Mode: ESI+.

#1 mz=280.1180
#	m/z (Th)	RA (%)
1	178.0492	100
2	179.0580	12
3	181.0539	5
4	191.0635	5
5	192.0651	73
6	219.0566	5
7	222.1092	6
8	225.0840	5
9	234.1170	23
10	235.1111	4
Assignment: C14H18NO5+; most likely C14H17NO5 as [M+H]+. No structure assigned. RT = 3.7 min.
Peak formulas, by exact mass: 178.0492 C9H8NO3+ loss of C5H10O2 | 179.0580 C9H9NO3+• | 192.0651 C10H10NO3+ loss of C4H8O2

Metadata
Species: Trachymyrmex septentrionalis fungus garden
Mass spectrometer: maXis
Extract: dichloromethane/methanol
Method: C18 reversed phase, ESI, maXis Q-TOF
Material: fungus garden
Study: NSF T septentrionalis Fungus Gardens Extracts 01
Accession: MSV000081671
